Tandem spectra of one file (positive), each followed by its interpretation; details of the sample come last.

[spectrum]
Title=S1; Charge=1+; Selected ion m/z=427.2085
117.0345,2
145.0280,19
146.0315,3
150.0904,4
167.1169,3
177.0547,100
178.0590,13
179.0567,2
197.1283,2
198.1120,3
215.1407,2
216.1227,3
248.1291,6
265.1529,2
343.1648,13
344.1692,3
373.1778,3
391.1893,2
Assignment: Ion C20H31N2O8+, likely [M+H]+ of C20H30N2O8; structure open. Class: Cinnamic acids and derivatives. Confidence 0.95. RT = 2.0 min.
Ranked candidates for C20H30N2O8 [M+H]+: COc1cc(C=CC(=O)NCCCCNCC(=O)C(O)C(O)C(O)CO)ccc1O (in silico) (21%); not listed (79%)
Peaks: 343.1648: C19H23N2O4+ loss of CH8O4; 177.0547: C10H9O3+; 145.0280: C9H5O2+

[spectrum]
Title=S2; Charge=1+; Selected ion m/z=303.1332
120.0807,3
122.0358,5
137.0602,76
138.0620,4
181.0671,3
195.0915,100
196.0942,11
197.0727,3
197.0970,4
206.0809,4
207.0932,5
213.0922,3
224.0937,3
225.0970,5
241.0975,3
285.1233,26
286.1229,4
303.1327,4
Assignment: Tentative composition C16H19N2O4+. Confidence 0.69. RT = 2.3 min.
Peaks: 303.1327: C16H19N2O4+ (precursor); 285.1233: C16H17N2O3+ loss of H2O; 206.0809: C11H12NO3+ loss of C5H7NO; 195.0915: C13H11N2+; 137.0602: C8H9O2+

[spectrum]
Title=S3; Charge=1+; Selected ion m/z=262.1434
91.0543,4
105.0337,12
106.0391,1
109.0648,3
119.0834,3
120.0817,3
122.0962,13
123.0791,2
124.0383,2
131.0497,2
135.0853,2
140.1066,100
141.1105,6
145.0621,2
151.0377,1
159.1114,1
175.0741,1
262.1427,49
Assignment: Ion C15H20NO3+, likely [M+H]+ of C15H19NO3; structure open. Class: Benzene and substituted derivatives. Confidence 0.98. RT = 3.2 min.
Ranked candidates for C15H19NO3 [M+H]+: CN1C2CC(O)CC1C(OC(=O)c1ccccc1)C2 (10%); CN1C2CC(OC(=O)c3ccccc3)CC1C(O)C2 (6%); Hydroxytropacocaine, CN1C2CCC1(O)CC(OC(=O)c1ccccc1)C2 (3%); not listed (81%)
Peaks: 262.1427: C15H20NO3+ (precursor); 140.1066: C8H14NO+; 122.0962: C8H12N+; 105.0337: C7H5O+

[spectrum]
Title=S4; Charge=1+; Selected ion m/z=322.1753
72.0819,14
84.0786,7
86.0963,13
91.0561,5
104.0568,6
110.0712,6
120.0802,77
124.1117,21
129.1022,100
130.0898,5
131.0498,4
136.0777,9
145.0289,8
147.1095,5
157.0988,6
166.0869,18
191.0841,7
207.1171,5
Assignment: Ion C16H24N3O4+, likely [M+H]+ of C16H23N3O4; structure open. Confidence 0.96. RT = 3.3 min.
Peaks: 191.0841: C15H11+; 145.0289: C9H5O2+; 129.1022: C6H13N2O+; 124.1117: C8H14N+; 120.0802: C8H10N+; 110.0712: C5H8N3+; 86.0963: C5H12N+

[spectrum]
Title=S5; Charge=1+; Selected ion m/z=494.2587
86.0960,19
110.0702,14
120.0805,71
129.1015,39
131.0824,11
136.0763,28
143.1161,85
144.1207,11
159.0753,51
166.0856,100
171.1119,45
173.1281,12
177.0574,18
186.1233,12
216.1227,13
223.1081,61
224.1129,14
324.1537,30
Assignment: Ion C23H36N5O7+, likely [M+H]+ of C23H35N5O7; structure open. Class: Polypeptides. Confidence 0.96. RT = 3.4 min.
Peaks: 324.1537: C15H22N3O5+; 223.1081: C11H15N2O3+; 186.1233: C8H16N3O2+; 177.0574: C13H7N+•; 173.1281: C8H17N2O2+; 171.1119: C8H15N2O2+; 166.0856: C9H12NO2+; 159.0753: C6H11N2O3+; 129.1015: C6H13N2O+; 120.0805: C8H10N+; 110.0702: C5H8N3+; 86.0960: C5H12N+

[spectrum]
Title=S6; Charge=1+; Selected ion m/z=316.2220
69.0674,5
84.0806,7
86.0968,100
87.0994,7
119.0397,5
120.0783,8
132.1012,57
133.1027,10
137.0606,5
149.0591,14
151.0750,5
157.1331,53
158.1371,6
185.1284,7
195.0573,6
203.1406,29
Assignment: Ion C15H30N3O4+, likely [M+H]+ of C15H29N3O4; structure open. Confidence 0.96. RT = 3.5 min.
Ranked candidates for C15H29N3O4 [M+H]+: Leu-Ala-Leu, CC(C)CC(N)C(=O)NC(C)C(=O)NC(CC(C)C)C(=O)O (13%); not listed (87%)
Peaks: 203.1406: C12H17N3+•; 185.1284: C9H17N2O2+; 157.1331: C8H17N2O+; 151.0750: C9H11O2+; 149.0591: C9H9O2+; 132.1012: C6H14NO2+; 86.0968: C5H12N+; 84.0806: C5H10N+

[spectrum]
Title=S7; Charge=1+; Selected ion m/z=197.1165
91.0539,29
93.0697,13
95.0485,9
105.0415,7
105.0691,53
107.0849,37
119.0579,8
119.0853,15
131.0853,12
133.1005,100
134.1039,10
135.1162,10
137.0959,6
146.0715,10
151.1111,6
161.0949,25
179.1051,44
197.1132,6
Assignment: Neutral formula C11H16O3 ([M+H]+); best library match Loliolide, SMILES CC1(C)CC(O)CC2(C)OC(=O)C=C12. RT = 3.7 min.
Peaks: 179.1051: C11H15O2+ loss of H2O; 161.0949: C11H13O+ loss of 2 H2O; 151.1111: C10H15O+ loss of CH2O2; 137.0959: C9H13O+ loss of C2H4O2; 135.1162: C10H15+ loss of CH2O3; 133.1005: C10H13+ loss of CH2O2 + H2O; 131.0853: C10H11+ loss of CH6O3; 119.0853: C9H11+ loss of C2H6O3; 107.0849: C8H11+ loss of C3H6O3; 105.0691: C8H9+ loss of C3H8O3; 95.0485: C6H7O+; 93.0697: C7H9+; 91.0539: C7H7+

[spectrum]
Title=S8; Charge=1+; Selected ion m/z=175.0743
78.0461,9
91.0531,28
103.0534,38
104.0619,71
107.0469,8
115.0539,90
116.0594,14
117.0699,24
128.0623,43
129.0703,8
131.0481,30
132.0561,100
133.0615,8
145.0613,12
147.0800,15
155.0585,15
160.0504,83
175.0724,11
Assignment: The ion is C11H11O2+. Confidence 1.00. RT = 3.7 min.
Ranked candidates for C11H12O3 [M+H-H2O]+: 2-methoxy-6-[(E)-prop-1-enyl]benzoic acid, CC=Cc1cccc(OC)c1C(=O)O (8%); 5-methoxy-1,2-dihydronaphthalene-1,2-diol, COc1cccc2c1C=CC(O)C2O (6%); 4-hydroxy-5-methoxy-3,4-dihydro-2H-naphthalen-1-one, COc1cccc2c1C(O)CCC2=O (4%); Dehydrozingerone, COc1cc(C=CC(C)=O)ccc1O (4%); not listed (78%)
Peaks: 160.0504: C10H8O2+•; 147.0800: C10H11O+ loss of CO; 132.0561: C9H8O+•; 131.0481: C9H7O+ loss of C2H4O; 129.0703: C10H9+ loss of CH2O2; 128.0623: C10H8+•; 117.0699: C9H9+ loss of C2H2O2; 115.0539: C9H7+ loss of C2H4O2; 104.0619: C8H8+•; 103.0534: C8H7+ loss of C3H4O2; 91.0531: C7H7+ loss of C4H4O2

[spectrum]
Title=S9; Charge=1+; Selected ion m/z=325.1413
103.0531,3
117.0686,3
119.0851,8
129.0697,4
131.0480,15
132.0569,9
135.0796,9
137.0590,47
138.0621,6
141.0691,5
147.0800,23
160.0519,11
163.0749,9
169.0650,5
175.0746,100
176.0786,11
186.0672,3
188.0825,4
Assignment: The ion is C20H21O4+. Confidence 0.99. RT = 3.7 min.
Peaks: 175.0746: C11H11O2+; 169.0650: C12H9O+; 163.0749: C10H11O2+; 160.0519: C10H8O2+•; 147.0800: C10H11O+; 141.0691: C11H9+; 137.0590: C8H9O2+; 135.0796: C9H11O+; 131.0480: C9H7O+; 129.0697: C10H9+; 119.0851: C9H11+

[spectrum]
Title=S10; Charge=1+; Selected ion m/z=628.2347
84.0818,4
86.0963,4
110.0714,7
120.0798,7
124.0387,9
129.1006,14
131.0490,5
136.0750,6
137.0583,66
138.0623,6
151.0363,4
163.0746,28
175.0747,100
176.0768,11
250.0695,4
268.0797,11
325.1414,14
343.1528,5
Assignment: The ion is C32H38NO12+. Confidence 0.92. RT = 3.9 min.
Peaks: 343.1528: C20H23O5+; 325.1414: C20H21O4+; 268.0797: C12H14NO6+; 250.0695: C12H12NO5+; 175.0747: C11H11O2+; 163.0746: C10H11O2+; 137.0583: C8H9O2+; 136.0750: C8H10NO+; 131.0490: C9H7O+; 124.0387: C6H6NO2+; 120.0798: C8H10N+; 86.0963: C5H12N+

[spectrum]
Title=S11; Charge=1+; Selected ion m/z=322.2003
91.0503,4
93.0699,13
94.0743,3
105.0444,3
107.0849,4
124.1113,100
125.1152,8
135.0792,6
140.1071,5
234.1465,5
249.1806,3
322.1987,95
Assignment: Ion C18H28NO4+, likely [M+H]+ of C18H27NO4; structure open. Confidence 0.97. RT = 4.1 min.
Peaks: 322.1987: C18H28NO4+ (precursor); 140.1071: C8H14NO+; 135.0792: C9H11O+; 124.1113: C8H14N+; 93.0699: C7H9+

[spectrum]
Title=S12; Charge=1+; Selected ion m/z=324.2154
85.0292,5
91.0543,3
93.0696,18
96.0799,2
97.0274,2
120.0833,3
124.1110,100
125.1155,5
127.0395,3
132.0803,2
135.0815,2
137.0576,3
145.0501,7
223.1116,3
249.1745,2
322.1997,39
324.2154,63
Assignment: Ion C18H30NO4+, likely [M+H]+ of C18H29NO4; structure open. Confidence 0.96. RT = 4.1 min.
Ranked candidates for C18H29NO4 [M+H]+: CN1C2CCC1CC(OC(=O)C1C(O)C(O)C3CC1C3(C)C)C2 (24%); not listed (76%)
Peaks: 324.2154: C18H30NO4+ (precursor); 124.1110: C8H14N+; 93.0696: C7H9+

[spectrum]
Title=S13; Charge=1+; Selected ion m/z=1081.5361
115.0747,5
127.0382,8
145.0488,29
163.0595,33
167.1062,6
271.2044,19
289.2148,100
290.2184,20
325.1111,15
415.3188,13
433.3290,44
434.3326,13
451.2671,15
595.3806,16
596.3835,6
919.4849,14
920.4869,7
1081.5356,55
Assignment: Level 3: related to the [M+H-H2O]+ ion of Tomatoside A, CC(CCC1(O)OC2CC3C4CCC5CC(OC6OC(CO)C(OC7OC(CO)C(O)C(O)C7OC7OC(CO)C(O)C(O)C7O)C(O)C6O)CCC5(C)C4CCC3(C)C2C1C)COC1OC(CO)C(O)C(O)C1O, with +O (+15.9949 Da). 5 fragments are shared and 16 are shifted. That gives C51H85O24+. Reads as an extra oxygen (hydroxylated or oxidized form). Treat the relationship as a lead only. RT = 4.2 min.
Peaks: 1081.5356: C51H85O24+ (precursor); 595.3806: C33H55O9+; 433.3290: C27H45O4+; 415.3188: C27H43O3+; 289.2148: C19H29O2+; 271.2044: C19H27O+; 167.1062: C10H15O2+; 163.0595: C6H11O5+; 145.0488: C6H9O4+; 115.0747: C6H11O2+

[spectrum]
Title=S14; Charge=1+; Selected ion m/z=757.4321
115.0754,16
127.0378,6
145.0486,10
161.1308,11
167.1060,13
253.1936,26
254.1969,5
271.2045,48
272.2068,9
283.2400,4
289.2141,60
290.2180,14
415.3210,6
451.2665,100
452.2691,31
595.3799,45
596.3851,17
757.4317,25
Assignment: The ion is C39H65O14+. Class: Steroids and steroid derivatives. Confidence 0.98. RT = 4.2 min.
Peaks: 757.4317: C39H65O14+ (precursor); 595.3799: C33H55O9+; 451.2665: C25H39O7+; 415.3210: C27H43O3+; 289.2141: C19H29O2+; 283.2400: C21H31+; 271.2045: C19H27O+; 253.1936: C19H25+; 167.1060: C10H15O2+; 145.0486: C6H9O4+; 127.0378: C6H7O3+; 115.0754: C6H11O2+

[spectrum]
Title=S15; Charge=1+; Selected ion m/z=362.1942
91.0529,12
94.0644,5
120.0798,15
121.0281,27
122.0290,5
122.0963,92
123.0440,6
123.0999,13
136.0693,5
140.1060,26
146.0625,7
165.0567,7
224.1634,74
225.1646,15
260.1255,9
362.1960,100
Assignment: Ion C20H28NO5+, likely [M+H]+ of C20H27NO5; structure open. Class: Benzene and substituted derivatives. Confidence 0.99. RT = 4.3 min.
Peaks: 362.1960: C20H28NO5+ (precursor); 224.1634: C13H22NO2+; 140.1060: C8H14NO+; 123.0440: C7H7O2+; 122.0963: C8H12N+; 121.0281: C7H5O2+; 120.0798: C8H10N+; 94.0644: C6H8N+

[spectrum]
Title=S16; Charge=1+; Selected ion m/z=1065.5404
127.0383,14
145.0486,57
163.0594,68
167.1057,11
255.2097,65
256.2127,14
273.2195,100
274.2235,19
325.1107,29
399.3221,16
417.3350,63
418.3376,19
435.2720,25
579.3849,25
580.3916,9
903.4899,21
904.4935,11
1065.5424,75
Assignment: The ion is C51H85O23+. Confidence 1.00. RT = 4.5 min.
Peaks: 1065.5424: C51H85O23+ (precursor); 903.4899: C45H75O18+; 435.2720: C25H39O6+; 417.3350: C27H45O3+; 325.1107: C12H21O10+; 273.2195: C19H29O+; 255.2097: C19H27+; 167.1057: C10H15O2+; 163.0594: C6H11O5+; 145.0486: C6H9O4+; 127.0383: C6H7O3+

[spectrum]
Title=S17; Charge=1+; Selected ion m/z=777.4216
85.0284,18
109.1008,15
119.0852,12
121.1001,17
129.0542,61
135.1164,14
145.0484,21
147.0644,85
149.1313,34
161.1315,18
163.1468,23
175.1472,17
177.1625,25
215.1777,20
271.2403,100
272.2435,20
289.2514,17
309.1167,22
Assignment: Ion C38H65O16+, likely [M+H]+ of C38H64O16; structure open. Class: Prenol lipids. Confidence 0.99. RT = 4.7 min.
Peaks: 309.1167: C12H21O9+; 289.2514: C20H33O+; 271.2403: C20H31+; 215.1777: C16H23+; 177.1625: C13H21+; 175.1472: C13H19+; 163.1468: C12H19+; 161.1315: C12H17+; 149.1313: C11H17+; 147.0644: C6H11O4+; 145.0484: C6H9O4+; 135.1164: C10H15+; 129.0542: C6H9O3+; 121.1001: C9H13+; 119.0852: C9H11+; 109.1008: C8H13+; 85.0284: C4H5O2+

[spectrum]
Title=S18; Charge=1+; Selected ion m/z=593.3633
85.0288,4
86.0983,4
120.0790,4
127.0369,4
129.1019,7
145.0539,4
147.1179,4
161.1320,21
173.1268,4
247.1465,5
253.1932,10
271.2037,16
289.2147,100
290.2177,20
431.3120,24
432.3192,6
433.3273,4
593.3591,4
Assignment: The ion is C33H53O9+. Confidence 0.98. RT = 4.7 min.
Peaks: 431.3120: C27H43O4+; 289.2147: C19H29O2+; 271.2037: C19H27O+; 253.1932: C19H25+; 247.1465: C19H19+; 161.1320: C12H17+

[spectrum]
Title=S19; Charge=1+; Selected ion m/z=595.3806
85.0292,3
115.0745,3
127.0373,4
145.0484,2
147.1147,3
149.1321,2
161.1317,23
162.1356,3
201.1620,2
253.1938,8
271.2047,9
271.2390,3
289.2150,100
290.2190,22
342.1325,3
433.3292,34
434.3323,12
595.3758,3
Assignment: Ion C33H55O9+, likely [M+H]+ of C33H54O9; structure open. Class: Steroids and steroid derivatives. Confidence 0.92. RT = 4.8 min.
Peaks: 595.3758: C33H55O9+ (precursor); 433.3292: C27H45O4+; 289.2150: C19H29O2+; 271.2047: C19H27O+; 253.1938: C19H25+; 161.1317: C12H17+

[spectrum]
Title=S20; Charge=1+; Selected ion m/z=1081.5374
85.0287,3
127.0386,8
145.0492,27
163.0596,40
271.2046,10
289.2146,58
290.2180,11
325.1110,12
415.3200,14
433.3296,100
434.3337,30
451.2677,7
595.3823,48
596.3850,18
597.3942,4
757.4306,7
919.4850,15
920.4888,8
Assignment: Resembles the [M+H-H2O]+ spectrum of Tomatoside A (CC(CCC1(O)OC2CC3C4CCC5CC(OC6OC(CO)C(OC7OC(CO)C(O)C(O)C7OC7OC(CO)C(O)C(O)C7O)C(O)C6O)CCC5(C)C4CCC3(C)C2C1C)COC1OC(CO)C(O)C(O)C1O, m/z 1065.5476); the precursor differs by +O. (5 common, 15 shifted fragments) That gives C51H85O24+. Suggests an extra oxygen (hydroxylated or oxidized form). The formula is firmer than the structure. RT = 4.8 min.
Peaks: 757.4306: C39H65O14+; 595.3823: C33H55O9+; 433.3296: C27H45O4+; 415.3200: C27H43O3+; 289.2146: C19H29O2+; 271.2046: C19H27O+; 163.0596: C6H11O5+; 145.0492: C6H9O4+

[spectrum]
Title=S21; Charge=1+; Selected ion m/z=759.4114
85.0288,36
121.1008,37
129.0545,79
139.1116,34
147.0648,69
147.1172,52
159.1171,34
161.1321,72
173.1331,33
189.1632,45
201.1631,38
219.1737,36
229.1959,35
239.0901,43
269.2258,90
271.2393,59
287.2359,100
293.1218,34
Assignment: Ion C38H63O15+, likely [M+H]+ of C38H62O15; structure open. Confidence 0.81. RT = 5.1 min.
Peaks: 293.1218: C12H21O8+; 287.2359: C20H31O+; 269.2258: C20H29+; 239.0901: C12H15O5+; 219.1737: C15H23O+; 201.1631: C15H21+; 189.1632: C14H21+; 161.1321: C12H17+; 159.1171: C12H15+; 147.1172: C11H15+; 147.0648: C6H11O4+; 139.1116: C9H15O+; 129.0545: C6H9O3+; 121.1008: C9H13+; 85.0288: C4H5O2+

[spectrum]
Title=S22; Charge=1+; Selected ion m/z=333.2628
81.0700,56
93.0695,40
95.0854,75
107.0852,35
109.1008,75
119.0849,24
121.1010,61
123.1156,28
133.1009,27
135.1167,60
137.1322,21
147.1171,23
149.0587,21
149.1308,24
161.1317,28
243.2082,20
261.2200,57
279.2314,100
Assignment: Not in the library, but it fragments like 13,14-dihydro Prostaglandin F1-alpha (CCCCCC(O)CCC1C(O)CC(O)C1CCCCCCC(=O)O) offset by -26.0157 = -C2H2. 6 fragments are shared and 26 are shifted. That gives C18H36O5 ([M+H]+). The scaffold is a hypothesis. RT = 5.1 min.
Peaks: 279.2314: C18H31O2+ loss of 3 H2O; 261.2200: C18H29O+ loss of H8O4; 161.1317: C12H17+; 147.1171: C11H15+; 137.1322: C10H17+; 135.1167: C10H15+; 133.1009: C10H13+; 123.1156: C9H15+; 121.1010: C9H13+; 119.0849: C9H11+; 109.1008: C8H13+; 107.0852: C8H11+; 95.0854: C7H11+; 93.0695: C7H9+; 81.0700: C6H9+

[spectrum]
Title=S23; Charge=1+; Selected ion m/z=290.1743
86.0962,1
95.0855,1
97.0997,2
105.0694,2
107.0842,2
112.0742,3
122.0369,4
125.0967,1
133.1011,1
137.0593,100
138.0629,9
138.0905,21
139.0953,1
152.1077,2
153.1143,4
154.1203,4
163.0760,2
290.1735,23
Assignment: The ion is C17H24NO3+. Confidence 0.99. RT = 5.2 min.
Peaks: 290.1735: C17H24NO3+ (precursor); 138.0905: C8H12NO+; 137.0593: C8H9O2+

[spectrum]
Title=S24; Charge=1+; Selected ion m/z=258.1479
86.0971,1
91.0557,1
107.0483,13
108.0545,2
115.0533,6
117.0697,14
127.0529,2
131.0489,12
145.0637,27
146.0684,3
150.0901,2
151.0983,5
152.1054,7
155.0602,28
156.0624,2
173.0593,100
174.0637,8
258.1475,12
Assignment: The ion is C16H20NO2+. Confidence 1.00. RT = 5.2 min.
Peaks: 258.1475: C16H20NO2+ (precursor); 173.0593: C11H9O2+ loss of C5H11N; 145.0637: C10H9O+; 131.0489: C9H7O+; 117.0697: C9H9+; 115.0533: C9H7+; 107.0483: C7H7O+

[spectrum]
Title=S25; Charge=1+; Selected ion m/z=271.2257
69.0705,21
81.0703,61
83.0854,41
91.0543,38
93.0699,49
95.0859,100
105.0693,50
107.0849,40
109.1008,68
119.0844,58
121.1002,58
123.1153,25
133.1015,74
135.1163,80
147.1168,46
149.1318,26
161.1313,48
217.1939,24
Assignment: Level 3: related to the [M+H]+ ion of 11-deoxy Prostaglandin F1-beta, CCCCCC(O)C=CC1CCC(O)C1CCCCCCC(=O)O, with -C4H6O (-70.0419 Da). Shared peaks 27, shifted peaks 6. That gives C16H30O3 ([M+H]+). The scaffold is a hypothesis. RT = 5.3 min.
Peaks: 217.1939: C16H25+ loss of 3 H2O; 149.1318: C11H17+; 147.1168: C11H15+; 135.1163: C10H15+; 133.1015: C10H13+; 121.1002: C9H13+; 119.0844: C9H11+; 109.1008: C8H13+; 107.0849: C8H11+; 105.0693: C8H9+; 95.0859: C7H11+; 93.0699: C7H9+; 91.0543: C7H7+; 83.0854: C6H11+; 81.0703: C6H9+; 69.0705: C5H9+

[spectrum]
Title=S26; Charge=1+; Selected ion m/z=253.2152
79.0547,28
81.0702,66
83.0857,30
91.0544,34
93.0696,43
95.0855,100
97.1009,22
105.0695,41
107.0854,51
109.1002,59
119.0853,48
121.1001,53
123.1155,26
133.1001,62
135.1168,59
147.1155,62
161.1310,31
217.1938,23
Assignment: The ion is C16H29O2+. Confidence 1.00. RT = 5.3 min.
Peaks: 217.1938: C16H25+ loss of 2 H2O; 135.1168: C10H15+; 133.1001: C10H13+; 123.1155: C9H15+; 121.1001: C9H13+; 119.0853: C9H11+; 109.1002: C8H13+; 107.0854: C8H11+; 105.0695: C8H9+; 97.1009: C7H13+; 95.0855: C7H11+; 93.0696: C7H9+; 91.0544: C7H7+; 83.0857: C6H11+; 81.0702: C6H9+; 79.0547: C6H7+

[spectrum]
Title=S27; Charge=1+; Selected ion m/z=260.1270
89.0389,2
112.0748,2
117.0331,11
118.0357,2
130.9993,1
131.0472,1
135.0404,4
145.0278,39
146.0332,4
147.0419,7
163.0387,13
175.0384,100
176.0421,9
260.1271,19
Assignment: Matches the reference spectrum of Ilepcimide. Formula C15H17NO3, ion [M+H]+, structure O=C(C=Cc1ccc2c(c1)OCO2)N1CCCCC1. RT = 5.5 min.
Peaks: 260.1271: C15H18NO3+ (precursor); 175.0384: C10H7O3+ loss of C5H11N; 163.0387: C9H7O3+ caffeoyl acylium; 145.0278: C9H5O2+; 117.0331: C8H5O+; 112.0748: C6H10NO+; 89.0389: C7H5+

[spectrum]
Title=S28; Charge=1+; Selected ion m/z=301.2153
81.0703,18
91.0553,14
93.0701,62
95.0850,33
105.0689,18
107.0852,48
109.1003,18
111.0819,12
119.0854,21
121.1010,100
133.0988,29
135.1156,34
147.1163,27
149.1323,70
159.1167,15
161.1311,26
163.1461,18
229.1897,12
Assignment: The ion is C20H29O2+. Confidence 1.00. RT = 5.5 min.
Peaks: 161.1311: C12H17+; 159.1167: C12H15+; 149.1323: C11H17+; 147.1163: C11H15+; 135.1156: C10H15+; 121.1010: C9H13+; 119.0854: C9H11+; 109.1003: C8H13+; 107.0852: C8H11+; 105.0689: C8H9+; 95.0850: C7H11+; 93.0701: C7H9+; 81.0703: C6H9+

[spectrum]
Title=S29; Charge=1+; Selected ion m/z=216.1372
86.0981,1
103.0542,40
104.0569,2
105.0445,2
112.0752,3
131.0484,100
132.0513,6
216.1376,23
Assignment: The ion is C14H18NO+. Confidence 1.00. RT = 5.6 min.
Peaks: 216.1376: C14H18NO+ (precursor); 131.0484: C9H7O+ loss of C5H11N; 103.0542: C8H7+

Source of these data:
Source given for the study: food metagenome
Mass spectrometer: maXis
Run details: method: C18 reverse phase UHPLC, ESI positive, Bruker maXis impact HD; setting: solid material, frozen; material: Hot_pepper_sauce; extract: ethanol-water (19:1); food category: food_source_plant
Dataset: GFOP - Food - Beverage - Data set 1
